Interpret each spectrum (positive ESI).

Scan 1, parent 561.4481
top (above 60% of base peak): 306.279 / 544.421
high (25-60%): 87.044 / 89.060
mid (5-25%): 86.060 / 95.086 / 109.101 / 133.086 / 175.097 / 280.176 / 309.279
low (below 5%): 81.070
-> Ion formula probably C30H61N2O7+. RT = 699 s.
Peak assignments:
- 544.421 = C30H58NO7+ (NH3 lost)
- 309.279 = C20H37O2+
- 306.279 = C20H36NO+
- 280.176 = C12H26NO6+
- 175.097 = C8H15O4+
- 109.101 = C8H13+
- 95.086 = C7H11+
- 87.044 = C4H7O2+
- 86.060 = C4H8NO+
- 81.070 = C6H9+

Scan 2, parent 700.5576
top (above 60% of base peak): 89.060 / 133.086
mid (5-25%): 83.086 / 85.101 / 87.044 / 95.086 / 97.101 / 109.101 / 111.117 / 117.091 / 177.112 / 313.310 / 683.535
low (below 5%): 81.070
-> Ion C36H78NO11+, likely [M+NH4]+ of C36H74O11; structure open. Class: Organooxygen compounds. RT = 710 s.
Peak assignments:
- 313.310 = C20H41O2+
- 177.112 = C8H17O4+
- 133.086 = C6H13O3+
- 117.091 = C6H13O2+
- 111.117 = C8H15+
- 109.101 = C8H13+
- 97.101 = C7H13+
- 95.086 = C7H11+
- 89.060 = C4H9O2+
- 87.044 = C4H7O2+
- 85.101 = C6H13+
- 83.086 = C6H11+
- 81.070 = C6H9+
Structure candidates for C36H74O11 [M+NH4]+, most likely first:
- CCCCCCCCCCCCCCCCOCCOCCOCCOCCOCCOCCOCCOCCOCCOCCO, p=0.50
- other, p=0.50

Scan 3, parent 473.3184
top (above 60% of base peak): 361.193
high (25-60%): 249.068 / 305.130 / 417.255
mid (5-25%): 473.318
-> Ion C29H46O3P+, likely [M+H]+ of C29H45O3P; structure open. RT = 712 s.
Peak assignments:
- 473.318 = C29H46O3P+ (precursor)
- 417.255 = C25H38O3P+ (C4H8 lost)
- 361.193 = C21H30O3P+
- 305.130 = C17H22O3P+
- 249.068 = C13H14O3P+
Structure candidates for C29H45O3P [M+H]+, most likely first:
- CC(C)(C)c1ccc(OP(C)(=O)Oc2ccc(C(C)(C)C)cc2C(C)(C)C)c(C(C)(C)C)c1, p=0.25
- bis(2,4-ditert-butylphenyl) methyl phosphite, COP(Oc1ccc(C(C)(C)C)cc1C(C)(C)C)Oc1ccc(C(C)(C)C)cc1C(C)(C)C, p=0.14
- Cc1cc(C(C)(C)C)c(OP(O)Oc2ccc(C(C)(C)C)cc2C(C)(C)C)c(C(C)(C)C)c1, p=0.11
- other, p=0.50

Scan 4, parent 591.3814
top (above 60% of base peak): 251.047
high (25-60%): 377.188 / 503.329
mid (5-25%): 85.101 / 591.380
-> C34H56O6P+ fits the precursor and fragments; [M+H]+ of C34H55O6P. Structure not assigned. RT = 729 s.
Peak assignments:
- 591.380 = C34H56O6P+ (precursor)
- 503.329 = C30H48O4P+ (C4H8O2 lost)
- 377.188 = C21H30O4P+
- 251.047 = C12H12O4P+
- 85.101 = C6H13+

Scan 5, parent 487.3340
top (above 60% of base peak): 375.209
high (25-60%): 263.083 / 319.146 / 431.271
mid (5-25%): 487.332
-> Ion C30H48O3P+, likely [M+H]+ of C30H47O3P; structure open. Class: Benzene and substituted derivatives. RT = 730 s.
Peak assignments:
- 487.332 = C30H48O3P+ (precursor)
- 431.271 = C26H40O3P+ (C4H8 lost)
- 375.209 = C22H32O3P+
- 319.146 = C18H24O3P+
- 263.083 = C14H16O3P+
Structure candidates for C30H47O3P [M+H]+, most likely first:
- CCP(=O)(Oc1ccc(C(C)(C)C)cc1C(C)(C)C)Oc1ccc(C(C)(C)C)cc1C(C)(C)C (in silico), p=0.08
- bis(2,4-ditert-butyl-6-methylphenyl) hydrogen phosphite, Cc1cc(C(C)(C)C)cc(C(C)(C)C)c1OP(O)Oc1c(C)cc(C(C)(C)C)cc1C(C)(C)C, p=0.06
- bis(2,4-ditert-butylphenyl) ethyl phosphite, CCOP(Oc1ccc(C(C)(C)C)cc1C(C)(C)C)Oc1ccc(C(C)(C)C)cc1C(C)(C)C, p=0.04
- bis(2,6-ditert-butyl-4-methylphenyl) hydrogen phosphite, Cc1cc(C(C)(C)C)c(OP(O)Oc2c(C(C)(C)C)cc(C)cc2C(C)(C)C)c(C(C)(C)C)c1, p=0.04
- other, p=0.78

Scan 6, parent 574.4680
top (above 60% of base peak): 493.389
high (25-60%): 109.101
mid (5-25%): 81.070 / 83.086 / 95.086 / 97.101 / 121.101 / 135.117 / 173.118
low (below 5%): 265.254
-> Ion C32H64NO7+, likely [M+NH4]+ of C32H60O7; structure open. Class: Glycerolipids. RT = 738 s.
Peak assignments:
- 493.389 = C30H53O5+ (C2H11NO2 lost)
- 265.254 = C18H33O+
- 173.118 = C9H17O3+
- 135.117 = C10H15+
- 121.101 = C9H13+
- 109.101 = C8H13+
- 97.101 = C7H13+
- 95.086 = C7H11+
- 83.086 = C6H11+
- 81.070 = C6H9+

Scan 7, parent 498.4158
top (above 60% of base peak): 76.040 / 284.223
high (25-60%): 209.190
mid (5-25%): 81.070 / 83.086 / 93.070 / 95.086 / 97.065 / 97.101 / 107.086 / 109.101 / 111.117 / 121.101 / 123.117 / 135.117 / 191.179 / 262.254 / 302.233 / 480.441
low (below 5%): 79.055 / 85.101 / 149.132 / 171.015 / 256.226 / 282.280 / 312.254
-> The ion is C29H56NO5+. Class: Carboxylic acids and derivatives. RT = 751 s.
Peak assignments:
- 312.254 = C18H34NO3+
- 302.233 = C16H32NO4+
- 284.223 = C16H30NO3+
- 282.280 = C18H36NO+
- 262.254 = C18H32N+
- 209.190 = C14H25O+
- 191.179 = C14H23+
- 149.132 = C11H17+
- 135.117 = C10H15+
- 123.117 = C9H15+
- 121.101 = C9H13+
- 111.117 = C8H15+
- 109.101 = C8H13+
- 107.086 = C8H11+
- 97.101 = C7H13+
- 97.065 = C6H9O+
- 95.086 = C7H11+
- 93.070 = C7H9+
- 85.101 = C6H13+
- 83.086 = C6H11+
- 81.070 = C6H9+
- 79.055 = C6H7+
- 76.040 = C2H6NO2+

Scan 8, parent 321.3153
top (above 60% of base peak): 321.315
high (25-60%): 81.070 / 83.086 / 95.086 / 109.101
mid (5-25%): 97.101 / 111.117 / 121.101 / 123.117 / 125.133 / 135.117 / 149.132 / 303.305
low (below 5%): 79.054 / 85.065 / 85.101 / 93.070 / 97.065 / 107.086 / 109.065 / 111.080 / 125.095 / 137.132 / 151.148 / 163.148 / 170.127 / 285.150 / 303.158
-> The ion is C22H41O+. Class: Fatty Acyls. May be an in-source fragment. RT = 756 s.
Peak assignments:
- 321.315 = C22H41O+ (precursor)
- 303.305 = C22H39+ (H2O lost)
- 163.148 = C12H19+
- 151.148 = C11H19+
- 149.132 = C11H17+
- 137.132 = C10H17+
- 135.117 = C10H15+
- 125.133 = C9H17+
- 125.095 = C8H13O+
- 123.117 = C9H15+
- 121.101 = C9H13+
- 111.117 = C8H15+
- 111.080 = C7H11O+
- 109.101 = C8H13+
- 109.065 = C7H9O+
- 107.086 = C8H11+
- 97.101 = C7H13+
- 97.065 = C6H9O+
- 95.086 = C7H11+
- 93.070 = C7H9+
- 85.101 = C6H13+
- 85.065 = C5H9O+
- 83.086 = C6H11+
- 81.070 = C6H9+
- 79.054 = C6H7+

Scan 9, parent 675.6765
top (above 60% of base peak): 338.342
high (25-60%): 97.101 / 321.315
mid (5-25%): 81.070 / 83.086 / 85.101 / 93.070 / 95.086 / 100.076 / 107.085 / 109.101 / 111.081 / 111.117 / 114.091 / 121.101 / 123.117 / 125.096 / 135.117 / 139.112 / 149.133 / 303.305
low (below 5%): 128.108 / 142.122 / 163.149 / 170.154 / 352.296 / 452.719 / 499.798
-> The ion is C44H87N2O2+. RT = 758 s.
Peak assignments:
- 338.342 = C22H44NO+
- 321.315 = C22H41O+
- 303.305 = C22H39+
- 170.154 = C10H20NO+
- 163.149 = C12H19+
- 149.133 = C11H17+
- 142.122 = C8H16NO+
- 139.112 = C9H15O+
- 135.117 = C10H15+
- 128.108 = C7H14NO+
- 125.096 = C8H13O+
- 123.117 = C9H15+
- 121.101 = C9H13+
- 114.091 = C6H12NO+
- 111.117 = C8H15+
- 111.081 = C7H11O+
- 109.101 = C8H13+
- 107.085 = C8H11+
- 100.076 = C5H10NO+
- 97.101 = C7H13+
- 95.086 = C7H11+
- 93.070 = C7H9+
- 85.101 = C6H13+
- 83.086 = C6H11+
- 81.070 = C6H9+

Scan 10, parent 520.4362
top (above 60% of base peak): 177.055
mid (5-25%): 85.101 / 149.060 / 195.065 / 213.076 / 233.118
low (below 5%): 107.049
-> Ion C32H58NO4+, likely [M+NH4]+ of C32H54O4; structure open. RT = 763 s.
Peak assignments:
- 233.118 = C14H17O3+
- 195.065 = C10H11O4+
- 177.055 = C10H9O3+
- 149.060 = C9H9O2+
- 107.049 = C7H7O+
- 85.101 = C6H13+

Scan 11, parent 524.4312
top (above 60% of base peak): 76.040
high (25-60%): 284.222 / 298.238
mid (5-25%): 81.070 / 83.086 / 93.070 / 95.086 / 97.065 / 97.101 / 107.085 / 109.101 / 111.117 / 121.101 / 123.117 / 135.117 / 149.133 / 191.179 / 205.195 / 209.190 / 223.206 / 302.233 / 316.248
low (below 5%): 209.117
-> The ion is C31H58NO5+. Class: Carboxylic acids and derivatives. RT = 769 s.
Peak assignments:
- 316.248 = C17H34NO4+
- 302.233 = C16H32NO4+
- 298.238 = C17H32NO3+
- 284.222 = C16H30NO3+
- 223.206 = C15H27O+
- 209.190 = C14H25O+
- 209.117 = C12H17O3+
- 205.195 = C15H25+
- 191.179 = C14H23+
- 149.133 = C11H17+
- 135.117 = C10H15+
- 123.117 = C9H15+
- 121.101 = C9H13+
- 111.117 = C8H15+
- 109.101 = C8H13+
- 107.085 = C8H11+
- 97.101 = C7H13+
- 97.065 = C6H9O+
- 95.086 = C7H11+
- 93.070 = C7H9+
- 83.086 = C6H11+
- 81.070 = C6H9+
- 76.040 = C2H6NO2+

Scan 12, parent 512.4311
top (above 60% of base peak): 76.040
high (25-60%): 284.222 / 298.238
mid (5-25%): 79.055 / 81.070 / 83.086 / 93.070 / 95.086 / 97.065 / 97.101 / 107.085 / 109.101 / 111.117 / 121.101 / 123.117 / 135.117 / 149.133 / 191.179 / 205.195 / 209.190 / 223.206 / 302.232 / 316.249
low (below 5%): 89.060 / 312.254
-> The ion is C30H58NO5+. Class: Carboxylic acids and derivatives. RT = 779 s.
Peak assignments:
- 316.249 = C17H34NO4+
- 312.254 = C18H34NO3+
- 302.232 = C16H32NO4+
- 298.238 = C17H32NO3+
- 284.222 = C16H30NO3+
- 223.206 = C15H27O+
- 209.190 = C14H25O+
- 205.195 = C15H25+
- 191.179 = C14H23+
- 149.133 = C11H17+
- 135.117 = C10H15+
- 123.117 = C9H15+
- 121.101 = C9H13+
- 111.117 = C8H15+
- 109.101 = C8H13+
- 107.085 = C8H11+
- 97.101 = C7H13+
- 97.065 = C6H9O+
- 95.086 = C7H11+
- 93.070 = C7H9+
- 83.086 = C6H11+
- 81.070 = C6H9+
- 79.055 = C6H7+
- 76.040 = C2H6NO2+

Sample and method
Source given for the study: environmental samples
Instrument: Q Exactive
Material: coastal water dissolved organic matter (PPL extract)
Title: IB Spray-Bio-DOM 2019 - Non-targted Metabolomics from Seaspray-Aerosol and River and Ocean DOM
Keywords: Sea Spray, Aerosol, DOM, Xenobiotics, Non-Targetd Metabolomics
